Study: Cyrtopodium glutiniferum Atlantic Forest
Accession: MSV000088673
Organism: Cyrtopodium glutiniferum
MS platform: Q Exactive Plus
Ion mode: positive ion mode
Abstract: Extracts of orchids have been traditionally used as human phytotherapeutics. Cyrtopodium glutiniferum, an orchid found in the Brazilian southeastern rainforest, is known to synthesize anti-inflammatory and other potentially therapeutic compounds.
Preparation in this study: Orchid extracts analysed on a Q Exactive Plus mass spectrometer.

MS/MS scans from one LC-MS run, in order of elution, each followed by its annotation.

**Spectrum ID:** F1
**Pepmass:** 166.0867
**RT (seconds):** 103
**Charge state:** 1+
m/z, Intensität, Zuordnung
84.9605, 2, 
97.0291, 100, C5H5O2+ loss of C4H7N
107.0499, 2, 
120.0812, 2, 
121.0653, 4, C8H9O+ loss of CH3NO
121.0764, 2, 
122.0605, 2, 
125.0714, 2, 
133.0527, 7, 
148.0761, 24, C9H10NO+ loss of H2O
149.0598, 2, 
149.0709, 3, 
149.0814, 4, 
150.0550, 2, 
166.0865, 6, precursor
ID: Composition C9H12NO2+; not identified further. (p = 0.99)

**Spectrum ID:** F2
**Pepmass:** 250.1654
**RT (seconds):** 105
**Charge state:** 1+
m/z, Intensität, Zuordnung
69.0335, 2, 
71.0490, 4, 
71.0854, 3, 
85.0282, 6, C4H5O2+ loss of C7H19NO3
88.1118, 2, 
89.0595, 16, C4H9O2+ loss of C7H15NO3
97.0292, 4, C5H5O2+ loss of C6H19NO3
98.0972, 4, 
98.9849, 17, 
100.1128, 13, C6H14N+ loss of C5H10O5
110.0719, 4, 
127.0394, 3, 
130.1231, 2, 
137.1078, 9, 
144.0664, 2, 
176.0918, 2, 
214.1447, 8, C11H20NO3+ loss of 2 H2O
215.0822, 2, 
232.1550, 100, C11H22NO4+ loss of H2O
233.0938, 5, 
233.1586, 14, 
250.1658, 16, precursor
ID: C11H24NO5+; most likely C11H23NO5 as [M+H]+. No structure assigned. (p = 0.98)

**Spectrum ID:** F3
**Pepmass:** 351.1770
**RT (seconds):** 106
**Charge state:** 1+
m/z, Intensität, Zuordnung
69.0344, 9, C4H5O+
69.0708, 7, C5H9+
70.0660, 51, C4H8N+
81.0342, 7, C5H5O+
84.0814, 8, C5H10N+
85.0291, 22, C4H5O2+
86.0972, 38, C5H12N+
96.0450, 11, C5H6NO+
97.0291, 15, C5H5O2+
107.0497, 33, C7H7O+
116.0712, 9, C5H10NO2+
126.1283, 22, C8H16N+
127.0396, 7, C6H7O3+
144.1388, 74, C8H18NO+
147.0768, 6, C5H11N2O3+
154.0506, 8, C7H8NO3+ loss of C7H19NO5
164.1074, 17, C10H14NO+ loss of C4H13NO7
172.1337, 10, C9H18NO2+ loss of C5H9NO6
189.1236, 7, C8H17N2O3+ loss of C6H10O5
190.1443, 100, C9H20NO3+ loss of C5H7NO5
212.1285, 8, C11H18NO3+ loss of C3H9NO5
230.1398, 16, C11H20NO4+ loss of C3H7NO4
245.1138, 23, C10H17N2O5+ loss of C4H10O3
246.1460, 6, 
267.1347, 40, C13H19N2O4+ loss of CH8O4
268.1370, 6, 
315.1564, 27, C14H23N2O6+ loss of 2 H2O
333.1679, 25, C14H25N2O7+ loss of H2O
ID: C14H27N2O8+; most likely C14H26N2O8 as [M+H]+. No structure assigned. Likely class: Carboxylic acids and derivatives. (p = 0.92)

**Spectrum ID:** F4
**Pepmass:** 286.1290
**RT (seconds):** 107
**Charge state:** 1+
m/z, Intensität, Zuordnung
60.0454, 6, C2H6NO+
69.0340, 5, C4H5O+
70.0660, 30, C4H8N+
72.0816, 7, C4H10N+
81.0339, 6, C5H5O+
82.0659, 13, C5H8N+
84.0452, 13, C4H6NO+
84.0816, 8, C5H10N+
94.0659, 17, C6H8N+ loss of C7H12O6
97.0290, 6, C5H5O2+ loss of C8H15NO4
107.0498, 100, C7H7O+ loss of C6H13NO5
108.0527, 6, 
112.0513, 24, 
112.0764, 16, C6H10NO+ loss of C7H10O5
120.0661, 8, C4H10NO3+ loss of C9H10O3
124.0763, 7, C7H10NO+ loss of C6H10O5
125.0708, 5, 
140.0710, 11, C7H10NO2+ loss of C6H10O4
144.0660, 16, C6H10NO3+ loss of C7H10O3
154.0618, 6, 
162.0766, 45, C6H12NO4+ loss of C7H8O2
180.0874, 47, C6H14NO5+ loss of C7H6O
187.1080, 14, 
222.0756, 6, 
226.1077, 16, C11H16NO4+ loss of C2H4O2
268.1173, 13, 
269.1126, 15, 
286.1280, 48, precursor
ID: C13H20NO6+; most likely C13H19NO6 as [M+H]+. No structure assigned. (p = 0.98)

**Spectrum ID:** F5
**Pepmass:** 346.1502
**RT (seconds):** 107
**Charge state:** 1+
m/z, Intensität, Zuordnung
70.0660, 11, C4H8N+
72.0816, 34, C4H10N+
81.0341, 10, C5H5O+
84.0450, 6, C4H6NO+
84.0815, 7, C5H10N+
85.0290, 3, 
86.0972, 20, C5H12N+
97.0290, 5, C5H5O2+
107.0498, 100, C7H7O+
108.0529, 8, 
123.0444, 6, C7H7O2+
127.0398, 3, 
130.0502, 7, C5H8NO3+
130.0865, 5, C6H12NO2+
147.0769, 7, 
162.0765, 9, C6H12NO4+ loss of C9H12O4
164.1072, 6, C10H14NO+ loss of C5H10O7
167.0707, 27, C9H11O3+ loss of C6H13NO5
171.1499, 9, 
184.0973, 7, C9H14NO3+ loss of C6H10O5
199.1446, 9, 
203.1395, 2, 
206.1030, 3, 
230.1392, 5, C11H20NO4+ loss of C4H4O4
281.1497, 9, 
328.1375, 5, 
329.1698, 10, 
346.1482, 9, precursor
ID: Composition C15H24NO8+; not identified further. (p = 0.93)

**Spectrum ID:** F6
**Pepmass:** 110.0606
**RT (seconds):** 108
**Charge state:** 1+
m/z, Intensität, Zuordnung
55.0187, 1, C3H3O+ loss of C3H5N
55.0552, 4, C4H7+ loss of C2HNO
65.0395, 3, C5H5+ loss of CH3NO
67.0425, 2, 
67.0552, 1, C5H7+ loss of HNCO
68.0503, 6, C4H6N+ loss of C2H2O
68.9979, 1, 
69.0343, 2, C4H5O+ loss of C2H3N
80.0502, 1, C5H6N+ loss of CH2O
81.0342, 1, C5H5O+ loss of CH3N
82.0377, 1, 
82.0533, 2, 
82.0659, 8, C5H8N+ loss of CO
83.0499, 10, C5H7O+ loss of HCN
83.0611, 4, 
92.0501, 1, C6H6N+ loss of H2O
93.0456, 2, 
94.0294, 1, C5H4NO+ loss of CH4
110.0607, 100, precursor
ID: Composition C6H8NO+; not identified further. (p = 0.95)

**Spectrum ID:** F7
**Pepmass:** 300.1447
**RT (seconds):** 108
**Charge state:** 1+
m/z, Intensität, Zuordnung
70.0661, 2, 
91.0549, 2, 
93.0707, 5, C7H9+
103.0549, 2, 
121.0654, 100, C8H9O+ loss of C6H13NO5
122.0687, 10, 
137.0601, 3, 
144.0660, 5, C6H10NO3+ loss of C8H12O3
150.0920, 6, C9H12NO+ loss of C5H10O5
162.0767, 6, C6H12NO4+ loss of C8H10O2
192.0660, 6, 
237.0866, 2, 
264.1237, 5, C14H18NO4+ loss of 2 H2O
282.1344, 62, C14H20NO5+ loss of H2O
283.1376, 13, 
300.1445, 37, precursor
ID: C14H22NO6+; most likely C14H21NO6 as [M+H]+. No structure assigned. (p = 0.99).
Ranked candidates for C14H21NO6 [M+H]+: Oc1ccc(CCNCC2(O)OCC(O)C(O)C2O)cc1 (in silico) 0.06 | OCC1OC(O)(CNCCc2ccc(O)cc2)C(O)C1O (in silico) 0.05 | not listed 0.89

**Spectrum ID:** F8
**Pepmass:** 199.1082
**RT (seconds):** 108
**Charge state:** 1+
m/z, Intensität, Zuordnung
61.0293, 10, C2H5O2+ loss of C7H10N2O
70.0660, 16, C4H8N+ loss of C5H7NO3
74.0973, 40, C4H12N+ loss of C5H3NO3
84.0452, 38, C4H6NO+ loss of C5H9NO2
86.0608, 18, C4H8NO+ loss of C5H7NO2
87.0449, 11, C4H7O2+ loss of C5H8N2O
88.0765, 17, C4H10NO+ loss of C5H5NO2
100.0764, 14, C5H10NO+ loss of C4H5NO2
102.0556, 10, C4H8NO2+ loss of C5H7NO
109.0768, 11, C6H9N2+ loss of C3H6O3
112.0764, 10, C6H10NO+ loss of C3H5NO2
121.0766, 72, C7H9N2+ loss of C2H6O3
125.0713, 10, C6H9N2O+ loss of C3H6O2
130.0504, 43, C5H8NO3+ loss of C4H7N
133.0765, 17, C8H9N2+ loss of CH6O3
135.0922, 59, C8H11N2+ loss of CH2O2 + H2O
136.0762, 10, C8H10NO+ loss of CH5NO2
137.0713, 14, C7H9N2O+ loss of C2H6O2
145.0764, 12, C9H9N2+ loss of 3 H2O
151.0871, 10, C8H11N2O+ loss of CH4O2
154.0866, 15, C8H12NO2+ loss of CH3NO
163.0871, 100, C9H11N2O+ loss of 2 H2O
164.0711, 9, C9H10NO2+ loss of H2O + NH3
164.0907, 15, 
181.0977, 60, C9H13N2O2+ loss of H2O
182.0816, 40, C9H12NO3+ loss of NH3
182.1006, 10, 
199.1082, 98, precursor
ID: C9H15N2O3+; most likely C9H14N2O3 as [M+H]+. No structure assigned. (p = 0.97).
Ranked candidates for C9H14N2O3 [M+H]+: 2-Methyl-3-(2',3',4'-trihydroxybutyl)pyrazine, Cc1nccnc1CC(O)C(O)CO 0.32 | 4-(6-methylpyrazin-2-yl)butane-1,2,3-triol, Cc1cncc(CC(O)C(O)CO)n1 0.11 | not listed 0.57

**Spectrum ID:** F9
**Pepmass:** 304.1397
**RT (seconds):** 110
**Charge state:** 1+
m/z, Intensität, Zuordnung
72.0815, 2, 
79.0550, 3, 
81.0707, 3, 
85.0292, 5, C4H5O2+
96.0816, 6, C6H10N+
107.0498, 59, C7H7O+ loss of C6H15NO6
108.0532, 4, 
124.0763, 100, C7H10NO+ loss of C6H12O6
125.0478, 2, 
125.0796, 8, 
130.0655, 6, C9H8N+ loss of C4H14O7
142.0867, 20, C7H12NO2+ loss of C6H10O5
146.0601, 4, 
158.0605, 35, C10H8NO+ loss of C3H14O6
173.0716, 12, 
174.0554, 5, C10H8NO2+ loss of C3H14O5
202.0508, 2, 
259.0716, 6, 
261.0883, 2, 
286.1295, 5, C13H20NO6+ loss of H2O
304.1399, 7, precursor
ID: Composition C13H22NO7+; not identified further. (p = 1.00)

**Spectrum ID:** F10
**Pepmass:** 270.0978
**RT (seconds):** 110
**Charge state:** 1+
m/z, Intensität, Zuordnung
69.0343, 11, C4H5O+
70.0660, 11, C4H8N+
81.0344, 18, C5H5O+ loss of C7H11NO5
85.0292, 62, C4H5O2+ loss of C8H11NO4
94.0658, 17, C6H8N+ loss of C6H8O6
97.0293, 16, C5H5O2+ loss of C7H11NO4
108.0451, 100, C6H6NO+ loss of C6H10O5
110.0609, 17, C6H8NO+ loss of C6H8O5
120.0452, 24, C7H6NO+ loss of C5H10O5
122.0606, 32, C7H8NO+ loss of C5H8O5
127.0396, 43, C6H7O3+ loss of C6H9NO3
128.0712, 31, C6H10NO2+ loss of C6H6O4
132.0815, 14, C9H10N+ loss of C3H6O6
145.0500, 31, C6H9O4+ loss of C6H7NO2
160.0762, 38, C10H10NO+ loss of C2H6O5
163.0606, 59, C6H11O5+ loss of C6H5NO
164.0712, 14, C9H10NO2+ loss of C3H6O4
181.1339, 19, 
188.0709, 23, C11H10NO2+ loss of CH6O4
204.0661, 31, C11H10NO3+ loss of CH6O3
206.0809, 16, 
216.0666, 27, C12H10NO3+ loss of 3 H2O
224.0921, 37, C11H14NO4+ loss of CH2O2
234.0760, 13, 
252.0872, 92, C12H14NO5+ loss of H2O
253.0903, 21, 
253.1226, 11, 
270.0969, 41, precursor
ID: Composition C12H16NO6+; not identified further. (p = 0.99)

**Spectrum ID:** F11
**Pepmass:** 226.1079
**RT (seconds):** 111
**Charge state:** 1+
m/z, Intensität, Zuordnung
70.0660, 10, C4H8N+ loss of C7H8O4
81.0343, 8, C5H5O+ loss of C6H11NO3
84.0816, 11, C5H10N+ loss of C6H6O4
87.0448, 16, C4H7O2+ loss of C7H9NO2
100.1129, 14, 
110.0608, 9, C6H8NO+ loss of C5H8O3
114.9620, 11, 
122.0607, 10, C7H8NO+ loss of C4H8O3
124.0764, 8, C7H10NO+ loss of C4H6O3
136.0761, 10, C8H10NO+ loss of C3H6O3
137.0602, 100, C8H9O2+ loss of C3H7NO2
138.0543, 9, 
138.0644, 11, 
141.1027, 27, 
150.0555, 7, C8H8NO2+ loss of C3H8O2
152.0710, 41, C8H10NO2+ loss of C3H6O2
167.0706, 34, C9H11O3+ loss of C2H5NO
177.0551, 9, C10H9O3+ loss of CH7NO
180.0661, 68, C9H10NO3+ loss of C2H6O
180.1022, 12, C10H14NO2+ loss of CH2O2
181.0698, 13, 
181.1100, 12, C10H15NO2+•
192.0664, 7, C10H10NO3+ loss of CH6O
198.0766, 9, C9H12NO4+ loss of C2H4
208.0970, 25, C11H14NO3+ loss of H2O
209.0388, 18, 
209.0942, 16, 
226.1072, 46, precursor
ID: C11H16NO4+; most likely C11H15NO4 as [M+H]+. No structure assigned. (p = 0.91)

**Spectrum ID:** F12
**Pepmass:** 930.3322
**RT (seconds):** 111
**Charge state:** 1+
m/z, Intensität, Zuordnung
69.0344, 14, C4H5O+
81.0344, 18, C5H5O+
85.0292, 68, C4H5O2+
97.0292, 25, C5H5O2+
99.0448, 10, C5H7O2+
109.0291, 75, C6H5O2+
110.0322, 5, 
127.0396, 63, C6H7O3+
128.0427, 4, 
139.0393, 4, 
145.0500, 18, C6H9O4+
163.0606, 19, C6H11O5+
169.0502, 12, C8H9O4+
187.0607, 45, C8H11O5+
205.0715, 18, C8H13O6+
229.0716, 6, C10H13O6+
247.0821, 100, C10H15O7+
248.0857, 8, 
325.1137, 12, C12H21O10+
349.1140, 7, C14H21O10+
367.1232, 4, 
391.1258, 10, C16H23O11+
409.1334, 11, C26H19NO4+•
553.1757, 4, 
ID: C34H60NO28+; most likely C34H56O28 as [M+NH4]+. No structure assigned. (p = 0.93)

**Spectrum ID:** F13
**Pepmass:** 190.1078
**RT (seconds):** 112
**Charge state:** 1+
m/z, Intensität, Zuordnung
58.0659, 9, C3H8N+ loss of C5H8O4
60.0452, 8, C2H6NO+ loss of C6H10O3
67.0550, 9, C5H7+ loss of C3H9NO4
69.0343, 8, C4H5O+ loss of C4H11NO3
70.0660, 5, C4H8N+ loss of C4H8O4
81.0341, 7, C5H5O+ loss of C3H11NO3
84.0816, 51, C5H10N+ loss of C3H6O4
85.0292, 3, 
85.0656, 76, C5H9O+ loss of C3H7NO3
86.0609, 11, C4H8NO+ loss of C4H8O3
86.0691, 3, 
97.0292, 7, C5H5O2+ loss of C3H11NO2
102.0920, 75, C5H12NO+ loss of C3H4O3
103.0953, 8, 
114.0558, 3, 
116.0711, 4, 
126.0555, 3, 
144.0659, 11, C6H10NO3+ loss of C2H6O
144.1024, 100, C7H14NO2+ loss of CH2O2
144.1387, 8, 
145.1061, 14, 
148.0972, 27, C6H14NO3+ loss of C2H2O
149.0240, 13, 
149.0715, 6, 
154.0865, 13, C8H12NO2+ loss of 2 H2O
172.0975, 17, C8H14NO3+ loss of H2O
173.0715, 29, 
190.1106, 16, precursor
ID: Composition C8H16NO4+; not identified further. Likely class: Carboxylic acids and derivatives. (p = 1.00)

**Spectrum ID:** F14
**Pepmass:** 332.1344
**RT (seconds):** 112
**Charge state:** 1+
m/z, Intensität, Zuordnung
69.0345, 5, C4H5O+
70.0658, 16, C4H8N+
72.0816, 10, C4H10N+
81.0342, 11, C5H5O+
84.0451, 11, C4H6NO+
84.0814, 12, C5H10N+
86.0972, 26, C5H12N+
97.0290, 5, C5H5O2+
98.9847, 29, 
102.0553, 5, C4H8NO2+
107.0498, 100, C7H7O+
108.0528, 12, 
108.0814, 21, C7H10N+
111.0446, 12, C6H7O2+
116.0710, 6, C5H10NO2+
130.0868, 6, C6H12NO2+
136.0619, 21, C4H10NO4+ loss of C10H12O4
152.0706, 26, C8H10NO2+ loss of C6H12O6
154.0867, 11, C8H12NO2+ loss of C6H10O6
159.0918, 5, 
170.0817, 5, C8H12NO3+ loss of C6H10O5
173.0451, 17, C7H9O5+ loss of C7H13NO3
174.0484, 5, 
185.1289, 6, 
267.1339, 11, 
314.1235, 21, 
315.1566, 10, 
332.1328, 49, precursor
ID: Tentative composition C14H22NO8+. (p = 0.65)

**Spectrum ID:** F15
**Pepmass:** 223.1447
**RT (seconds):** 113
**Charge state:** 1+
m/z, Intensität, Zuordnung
58.0660, 11, C3H8N+ loss of C9H11NO2
70.0660, 14, C4H8N+ loss of C8H11NO2
79.0551, 12, C6H7+ loss of C6H12N2O2
80.0502, 11, C5H6N+ loss of C7H13NO2
81.0343, 16, C5H5O+ loss of C7H14N2O
85.0292, 11, C4H5O2+ loss of C8H14N2
86.0608, 10, C4H8NO+ loss of C8H11NO
87.0449, 24, C4H7O2+ loss of C8H12N2
93.0706, 43, C7H9+ loss of C5H10N2O2
100.0764, 94, C5H10NO+ loss of C7H9NO
107.0498, 100, C7H7O+ loss of C5H12N2O
108.0448, 14, C6H6NO+ loss of C6H13NO
117.1028, 42, C5H13N2O+ loss of C7H6O
121.0654, 31, C8H9O+ loss of C4H10N2O
122.0606, 11, C7H8NO+ loss of C5H11NO
133.0764, 12, C8H9N2+ loss of C4H10O2
137.1077, 13, C8H13N2+ loss of C4H6O2
161.0714, 14, C9H9N2O+ loss of C3H10O
161.1076, 56, C10H13N2+ loss of C2H6O2
164.0709, 13, C9H10NO2+ loss of C3H9N
165.0550, 31, 
178.0868, 14, C10H12NO2+ loss of C2H7N
188.1078, 11, C12H14NO+ loss of H2O + NH3
205.0981, 30, 
206.0815, 20, 
206.1017, 20, 
206.1185, 31, C12H16NO2+ loss of NH3
223.1443, 88, precursor
ID: Composition C12H19N2O2+; not identified further. (p = 0.93)

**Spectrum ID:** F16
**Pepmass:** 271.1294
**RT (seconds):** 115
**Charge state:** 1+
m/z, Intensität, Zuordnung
70.0660, 14, C4H8N+
81.0343, 58, C5H5O+ loss of C7H14N2O4
82.0659, 26, C5H8N+ loss of C7H11NO5
84.0815, 10, C5H10N+ loss of C7H9NO5
85.0291, 9, C4H5O2+ loss of C8H14N2O3
94.0659, 19, C6H8N+ loss of C6H11NO5
108.0452, 11, C6H6NO+ loss of C6H13NO4
110.0607, 11, C6H8NO+ loss of C6H11NO4
122.0607, 8, C7H8NO+ loss of C5H11NO4
126.0917, 7, C7H12NO+ loss of C5H7NO4
127.0395, 9, C6H7O3+ loss of C6H12N2O2
128.0712, 100, C6H10NO2+ loss of C6H9NO3
137.0712, 10, C7H9N2O+ loss of C5H10O4
138.0918, 12, C8H12NO+ loss of C4H7NO4
162.0918, 33, C10H12NO+ loss of C2H7NO4
166.0871, 9, C9H12NO2+ loss of C3H7NO3
174.0920, 19, C11H12NO+ loss of CH7NO4
182.0581, 9, 
192.1026, 23, C11H14NO2+ loss of CH5NO3
205.0978, 30, C11H13N2O2+ loss of CH6O3
208.0971, 8, C11H14NO3+ loss of CH5NO2
210.1131, 34, C11H16NO3+ loss of CH3NO2
212.0927, 8, C10H14NO4+ loss of C2H5NO
217.0973, 11, C12H13N2O2+ loss of 3 H2O
223.1083, 11, C11H15N2O3+ loss of CH4O2
253.1192, 22, C12H17N2O4+ loss of H2O
254.1024, 37, 
271.1306, 78, precursor
ID: Composition C12H19N2O5+; not identified further. (p = 0.97)

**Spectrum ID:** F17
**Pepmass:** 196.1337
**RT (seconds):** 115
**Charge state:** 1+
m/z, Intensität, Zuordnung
70.0660, 11, C4H8N+ loss of C7H10O2
73.0656, 6, C4H9O+ loss of C7H9NO
80.0504, 3, 
81.0343, 3, 
86.0973, 3, 
87.0448, 10, C4H7O2+ loss of C7H11N
90.0921, 39, C4H12NO+ loss of C7H6O
97.0292, 12, C5H5O2+ loss of C6H13N
107.0498, 100, C7H7O+ loss of C4H11NO
108.0530, 11, 
109.0658, 3, 
110.0607, 13, C6H8NO+ loss of C5H10O
111.0448, 6, C6H7O2+ loss of C5H11N
111.0561, 4, 
112.0876, 3, 
126.0555, 3, 
136.0763, 4, 
137.0605, 21, C8H9O2+ loss of C3H9N
137.0711, 4, 
150.0918, 5, C9H12NO+ loss of C2H6O
152.0708, 3, 
154.0869, 3, 
167.0708, 16, 
168.1024, 4, 
178.0866, 7, 
179.0822, 7, 
179.1192, 4, 
196.1337, 10, precursor
ID: Composition C11H18NO2+; not identified further. (p = 1.00)

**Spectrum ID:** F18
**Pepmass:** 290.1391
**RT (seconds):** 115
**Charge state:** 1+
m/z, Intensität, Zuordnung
70.0660, 8, C4H8N+
72.0451, 8, C3H6NO+
72.0815, 7, C4H10N+
73.0291, 6, C3H5O2+
84.0814, 7, C5H10N+
95.0497, 6, C6H7O+ loss of C10H13NO3
107.0498, 80, C7H7O+ loss of C9H13NO3
108.0531, 6, 
110.0604, 7, C6H8NO+ loss of C10H12O3
111.0446, 8, C6H7O2+ loss of C10H13NO2
121.0655, 28, C8H9O+ loss of C8H11NO3
126.0555, 24, C6H8NO2+ loss of C10H12O2
128.0712, 23, C6H10NO2+ loss of C10H10O2
138.0918, 14, C8H12NO+ loss of C8H8O3
145.0976, 45, 
146.0816, 66, C6H12NO3+ loss of C10H8O
154.0867, 43, C8H12NO2+ loss of C8H8O2
167.0706, 7, C9H11O3+ loss of C7H9NO
170.0816, 11, C8H12NO3+ loss of C8H8O
172.0974, 46, C8H14NO3+ loss of C8H6O
184.0974, 100, C9H14NO3+ loss of C7H6O
185.1022, 11, 
245.1508, 8, 
255.1350, 9, 
263.1605, 14, 
272.1138, 9, 
273.1454, 38, 
290.1394, 19, precursor
ID: Composition C16H20NO4+; not identified further. (p = 1.00)

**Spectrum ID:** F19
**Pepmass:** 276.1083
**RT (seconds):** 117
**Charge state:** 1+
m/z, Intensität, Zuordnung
69.0343, 3, 
81.0343, 3, 
84.0451, 9, C4H6NO+ loss of C7H12O6
96.0451, 12, C5H6NO+ loss of C6H12O6
97.0291, 5, C5H5O2+ loss of C6H13NO5
98.0607, 9, C5H8NO+ loss of C6H10O6
109.0290, 5, C6H5O2+ loss of C5H13NO5
126.0555, 23, C6H8NO2+ loss of C5H10O5
127.0395, 4, 
127.0590, 2, 
138.0553, 100, C7H8NO2+ loss of C4H10O5
139.0589, 10, 
144.0659, 25, C6H10NO3+ loss of C5H8O4
145.0694, 2, 
168.0660, 18, C8H10NO3+ loss of C3H8O4
186.0767, 16, C8H12NO4+ loss of C3H6O3
187.0799, 2, 
230.1396, 3, 
258.1340, 2, 
276.1088, 8, precursor
ID: Composition C11H18NO7+; not identified further. Likely class: Organooxygen compounds. (p = 1.00)

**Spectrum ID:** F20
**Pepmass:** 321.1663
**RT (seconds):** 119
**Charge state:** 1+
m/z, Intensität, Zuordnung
72.0817, 5, C4H10N+
84.0453, 5, C4H6NO+
84.0816, 4, C5H10N+
96.0452, 8, C5H6NO+
97.0293, 5, C5H5O2+
98.0607, 8, C5H8NO+
109.0290, 5, C6H5O2+
110.0716, 3, 
125.0170, 3, 
125.0476, 9, 
126.0554, 20, C6H8NO2+ loss of C7H17NO5
127.0396, 5, C6H7O3+ loss of C7H18N2O4
138.0554, 100, C7H8NO2+ loss of C6H17NO5
139.0590, 10, 
144.0660, 23, C6H10NO3+ loss of C7H15NO4
160.0760, 4, 
160.0971, 4, 
168.0661, 21, C8H10NO3+ loss of C5H15NO4
180.1027, 7, C10H14NO2+ loss of C3H11NO5
186.0767, 30, C8H12NO4+ loss of C5H13NO3
219.0595, 4, 
226.1076, 4, 
258.1342, 7, C12H20NO5+ loss of CH5NO2
276.1086, 74, C11H18NO7+ loss of C2H7N
277.1120, 14, 
278.1333, 3, 
286.1301, 12, C13H20NO6+ loss of H2O + NH3
304.1407, 21, C13H22NO7+ loss of NH3
ID: Composition C13H25N2O7+; not identified further. (p = 1.00)

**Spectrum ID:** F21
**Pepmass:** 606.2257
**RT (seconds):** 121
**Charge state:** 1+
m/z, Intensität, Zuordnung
69.0344, 26, C4H5O+
70.0659, 9, 
81.0342, 22, C5H5O+
85.0291, 98, C4H5O2+
97.0289, 42, C5H5O2+
99.0447, 21, C5H7O2+
109.0291, 84, C6H5O2+
116.0712, 29, 
122.0605, 21, 
127.0395, 68, C6H7O3+
139.0387, 7, C7H7O3+
145.0499, 22, C6H9O4+
152.0713, 21, C8H10NO2+
163.0609, 16, C6H11O5+
169.0502, 8, C8H9O4+
179.0818, 8, 
187.0608, 53, C8H11O5+
205.0711, 37, C8H13O6+
227.1030, 9, 
247.0818, 100, C10H15O7+
251.1041, 36, 
279.0990, 8, 
281.1133, 19, 
309.1102, 8, 
438.1514, 8, 
523.2044, 15, 
553.2170, 38, 
589.2349, 17, 
ID: Composition C22H40NO18+; not identified further. (p = 0.99)

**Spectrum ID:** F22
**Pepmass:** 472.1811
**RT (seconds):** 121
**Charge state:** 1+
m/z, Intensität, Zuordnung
69.0344, 11, C4H5O+
70.0659, 36, C4H8N+
84.0451, 10, C4H6NO+
84.0814, 26, C5H10N+
85.0292, 50, C4H5O2+
86.0972, 20, C5H12N+
97.0289, 43, C5H5O2+
107.0497, 79, C7H7O+
120.0813, 46, C8H10N+
127.0393, 22, C6H7O3+
129.1026, 41, 
131.0707, 10, C6H11O3+
132.0811, 28, C9H10N+
136.0625, 18, 
138.0552, 19, C7H8NO2+
143.0580, 17, 
154.0865, 9, C8H12NO2+
166.0866, 29, C9H12NO2+
204.0872, 17, C8H14NO5+
214.1077, 20, C10H16NO4+
232.1181, 21, 
244.0973, 10, C14H14NO3+
264.1236, 26, C14H18NO4+
292.1182, 51, 
310.1293, 100, C15H20NO6+ loss of C6H10O5
311.1322, 9, 
454.1738, 9, C21H28NO10+ loss of H2O
472.1878, 47, precursor
ID: Composition C21H30NO11+; not identified further. (p = 0.99)
